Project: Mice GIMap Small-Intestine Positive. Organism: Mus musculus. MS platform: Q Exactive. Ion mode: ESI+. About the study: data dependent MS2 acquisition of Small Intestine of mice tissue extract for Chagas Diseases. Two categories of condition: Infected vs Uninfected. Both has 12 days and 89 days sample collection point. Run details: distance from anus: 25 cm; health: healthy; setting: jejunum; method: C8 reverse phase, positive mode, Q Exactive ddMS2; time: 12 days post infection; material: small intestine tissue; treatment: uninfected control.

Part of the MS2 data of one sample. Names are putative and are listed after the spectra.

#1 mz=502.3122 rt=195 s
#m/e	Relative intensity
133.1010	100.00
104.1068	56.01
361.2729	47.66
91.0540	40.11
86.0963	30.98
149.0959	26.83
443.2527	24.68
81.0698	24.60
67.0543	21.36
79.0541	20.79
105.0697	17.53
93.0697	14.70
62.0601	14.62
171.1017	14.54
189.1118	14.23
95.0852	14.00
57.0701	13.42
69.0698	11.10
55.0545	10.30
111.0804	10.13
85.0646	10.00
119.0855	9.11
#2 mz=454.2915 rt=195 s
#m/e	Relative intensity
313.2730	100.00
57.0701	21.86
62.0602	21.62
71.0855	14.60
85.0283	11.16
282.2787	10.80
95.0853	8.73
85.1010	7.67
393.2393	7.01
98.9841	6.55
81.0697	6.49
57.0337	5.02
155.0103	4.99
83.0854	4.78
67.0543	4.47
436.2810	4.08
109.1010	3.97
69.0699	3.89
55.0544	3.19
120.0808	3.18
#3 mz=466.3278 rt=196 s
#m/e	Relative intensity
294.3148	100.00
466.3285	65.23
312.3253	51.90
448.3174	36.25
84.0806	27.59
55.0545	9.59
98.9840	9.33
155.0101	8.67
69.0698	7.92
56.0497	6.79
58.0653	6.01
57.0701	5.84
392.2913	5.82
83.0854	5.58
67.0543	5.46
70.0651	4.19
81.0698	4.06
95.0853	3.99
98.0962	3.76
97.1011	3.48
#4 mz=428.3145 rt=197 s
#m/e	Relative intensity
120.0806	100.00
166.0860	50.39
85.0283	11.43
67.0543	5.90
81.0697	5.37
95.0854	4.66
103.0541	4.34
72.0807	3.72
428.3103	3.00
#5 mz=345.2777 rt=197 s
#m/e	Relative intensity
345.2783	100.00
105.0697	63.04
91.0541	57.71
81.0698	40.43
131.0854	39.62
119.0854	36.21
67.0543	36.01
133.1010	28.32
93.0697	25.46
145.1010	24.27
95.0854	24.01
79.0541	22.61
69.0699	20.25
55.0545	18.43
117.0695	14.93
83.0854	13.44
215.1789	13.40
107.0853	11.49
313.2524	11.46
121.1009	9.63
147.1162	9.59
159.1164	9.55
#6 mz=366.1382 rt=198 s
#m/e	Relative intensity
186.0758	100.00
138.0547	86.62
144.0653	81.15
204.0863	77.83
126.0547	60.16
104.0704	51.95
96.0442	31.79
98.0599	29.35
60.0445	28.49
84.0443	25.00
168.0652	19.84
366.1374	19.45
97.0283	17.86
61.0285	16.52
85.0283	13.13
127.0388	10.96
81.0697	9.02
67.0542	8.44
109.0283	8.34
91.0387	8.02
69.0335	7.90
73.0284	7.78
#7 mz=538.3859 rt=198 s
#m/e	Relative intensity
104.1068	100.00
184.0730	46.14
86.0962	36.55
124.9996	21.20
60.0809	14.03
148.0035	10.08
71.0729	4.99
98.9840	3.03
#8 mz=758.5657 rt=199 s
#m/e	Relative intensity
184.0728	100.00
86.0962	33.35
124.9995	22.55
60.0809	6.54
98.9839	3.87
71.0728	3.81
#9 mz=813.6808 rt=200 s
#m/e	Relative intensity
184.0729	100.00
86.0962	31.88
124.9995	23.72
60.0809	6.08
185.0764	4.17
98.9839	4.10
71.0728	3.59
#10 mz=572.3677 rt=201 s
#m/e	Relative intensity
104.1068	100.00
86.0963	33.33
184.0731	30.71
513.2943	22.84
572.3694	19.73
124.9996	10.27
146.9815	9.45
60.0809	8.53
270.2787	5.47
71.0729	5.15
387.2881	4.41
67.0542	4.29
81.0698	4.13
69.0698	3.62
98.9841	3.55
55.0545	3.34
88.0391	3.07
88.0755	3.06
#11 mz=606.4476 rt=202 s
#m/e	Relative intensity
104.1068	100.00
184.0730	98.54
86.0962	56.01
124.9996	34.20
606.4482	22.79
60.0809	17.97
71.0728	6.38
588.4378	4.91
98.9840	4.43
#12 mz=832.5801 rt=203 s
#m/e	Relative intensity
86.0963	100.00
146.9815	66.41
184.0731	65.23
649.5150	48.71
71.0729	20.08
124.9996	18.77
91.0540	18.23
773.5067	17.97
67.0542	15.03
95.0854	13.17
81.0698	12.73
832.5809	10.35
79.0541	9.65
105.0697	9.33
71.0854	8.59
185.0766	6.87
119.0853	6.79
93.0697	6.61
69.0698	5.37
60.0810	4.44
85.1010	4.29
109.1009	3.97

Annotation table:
1 (502.3122): Ion formula C29H44NO6+; adduct and structure open.
Fragment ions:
55.0545 C4H7+
57.0701 C4H9+
67.0543 C5H7+
69.0698 C5H9+
79.0541 C6H7+
81.0698 C6H9+
85.0646 C5H9O+
91.0540 C7H7+
93.0697 C7H9+
95.0852 C7H11+
105.0697 C8H9+
111.0804 C7H11O+
119.0855 C9H11+
133.1010 C10H13+
149.0959 C10H13O+
171.1017 C9H15O3+
189.1118 C9H17O4+
361.2729 C23H37O3+ (loss of C6H7NO3)
2 (454.2915): [M+H]+ of LPE 16:0, C21H44NO7P (rule-based lipid annotation). Branching and the place of the chain on the backbone are not determined.
Fragment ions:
57.0337 C3H5O+
57.0701 C4H9+
62.0602 C2H8NO+
67.0543 C5H7+
71.0855 C5H11+
81.0697 C6H9+
83.0854 C6H11+
85.0283 C4H5O2+
85.1010 C6H13+
95.0853 C7H11+
98.9841 H4O4P+
155.0103 C3H8O5P+
282.2787 C18H36NO+ (loss of C3H9O6P)
313.2730 C19H37O3+ (loss of C2H8NO4P)
393.2393 C19H38O6P+ (loss of C2H7NO)
436.2810 C21H43NO6P+ (loss of H2O)
3 (466.3278): Likely formula C23H48NO6P ([M+H]+, ion C23H49NO6P+).
Fragment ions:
55.0545 C4H7+
56.0497 C3H6N+
57.0701 C4H9+
58.0653 C3H8N+
67.0543 C5H7+
69.0698 C5H9+
70.0651 C4H8N+
81.0698 C6H9+
83.0854 C6H11+
84.0806 C5H10N+
98.9840 H4O4P+
155.0101 C3H8O5P+
294.3148 C20H40N+ (loss of C3H9O6P)
312.3253 C20H42NO+ (loss of C3H7O5P)
392.2913 C20H43NO4P+ (loss of C3H6O2)
448.3174 C23H47NO5P+ (loss of H2O)
466.3285 C23H49NO6P+ (precursor)
4 (428.3145): Lipid FA 18:2 amide of phenylalanine (C27H41NO3, [M+H]+), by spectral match. Class: N-acyl amide.
Fragment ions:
67.0543 C5H7+
81.0697 C6H9+
95.0854 C7H11+
103.0541 C8H7+
120.0806 C8H10N+
166.0860 C9H12NO2+
428.3103 C27H42NO3+ (precursor)
5 (345.2777): Ion formula C23H37O2+; adduct and structure open.
Fragment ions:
55.0545 C4H7+
67.0543 C5H7+
69.0699 C5H9+
79.0541 C6H7+
81.0698 C6H9+
83.0854 C6H11+
91.0541 C7H7+
93.0697 C7H9+
95.0854 C7H11+
105.0697 C8H9+
107.0853 C8H11+
117.0695 C9H9+
119.0854 C9H11+
121.1009 C9H13+
131.0854 C10H11+
133.1010 C10H13+
145.1010 C11H13+
147.1162 C11H15+ (loss of C12H22O2)
159.1164 C12H15+ (loss of C11H22O2)
215.1789 C16H23+ (loss of C7H14O2)
313.2524 C22H33O+ (loss of CH4O)
345.2783 C23H37O2+ (precursor)
6 (366.1382): Ion formula C14H24NO10+; adduct and structure open. Class: Organooxygen compounds.
Fragment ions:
60.0445 C2H6NO+
61.0285 C2H5O2+
67.0542 C5H7+
69.0335 C4H5O+
73.0284 C3H5O2+
81.0697 C6H9+
84.0443 C4H6NO+
85.0283 C4H5O2+
91.0387 C3H7O3+
96.0442 C5H6NO+
97.0283 C5H5O2+
98.0599 C5H8NO+
104.0704 C4H10NO2+
109.0283 C6H5O2+
126.0547 C6H8NO2+
127.0388 C6H7O3+
138.0547 C7H8NO2+
144.0653 C6H10NO3+
168.0652 C8H10NO3+ (loss of C6H14O7)
186.0758 C8H12NO4+ (loss of C6H12O6)
204.0863 C8H14NO5+ (loss of C6H10O5)
366.1374 C14H24NO10+ (precursor)
7 (538.3859): LPC 19:0, C27H56NO7P, [M+H]+; lysophosphatidylcholine by its class-specific fragments. The spectrum gives chain length, not branching or attachment site.
Fragment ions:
60.0809 C3H10N+
86.0962 C5H12N+
104.1068 C5H14NO+
124.9996 C2H6O4P+
184.0730 C5H15NO4P+
8 (758.5657): PC 34:2, C42H80NO8P, [M+H]+; phosphatidylcholine by its class-specific fragments. Only the total of carbons and double bonds is known.
Fragment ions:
60.0809 C3H10N+
86.0962 C5H12N+
124.9995 C2H6O4P+
184.0728 C5H15NO4P+
9 (813.6808): Lipid: SM 42:2;O2 (C47H93N2O6P, [M+H]+).
Fragment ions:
60.0809 C3H10N+
86.0962 C5H12N+
98.9839 H4O4P+
124.9995 C2H6O4P+
184.0729 C5H15NO4P+
10 (572.3677): [M+Na]+ of LPC 20:1, C28H56NO7P. Another ion of the same compound would help confirm this.
Fragment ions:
60.0809 C3H10N+
67.0542 C5H7+
81.0698 C6H9+
86.0963 C5H12N+
104.1068 C5H14NO+
146.9815 C2H5NaO4P+
270.2787 C17H36NO+
387.2881 C25H39O3+ (loss of C3H17NNaO4P)
513.2943 C25H47NaO7P+ (loss of C3H9N)
572.3694 C28H56NNaO7P+ (precursor)
11 (606.4476): Lipid: LPC 24:1 (C32H64NO7P, [M+H]+).
Fragment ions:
60.0809 C3H10N+
86.0962 C5H12N+
98.9840 H4O4P+
104.1068 C5H14NO+
124.9996 C2H6O4P+
184.0730 C5H15NO4P+
588.4378 C32H63NO6P+ (loss of H2O)
606.4482 C32H65NO7P+ (precursor)
12 (832.5801): Tentative composition C46H84NNaO8P+. Class: Glycerophospholipids.
Fragment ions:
60.0810 C3H10N+
67.0542 C5H7+
69.0698 C5H9+
71.0854 C5H11+
79.0541 C6H7+
81.0698 C6H9+
85.1010 C6H13+
86.0963 C5H12N+
91.0540 C7H7+
93.0697 C7H9+
95.0854 C7H11+
105.0697 C8H9+
119.0853 C9H11+
146.9815 C2H5NaO4P+
773.5067 C43H75NaO8P+ (loss of C3H9N)
832.5809 C46H84NNaO8P+ (precursor)
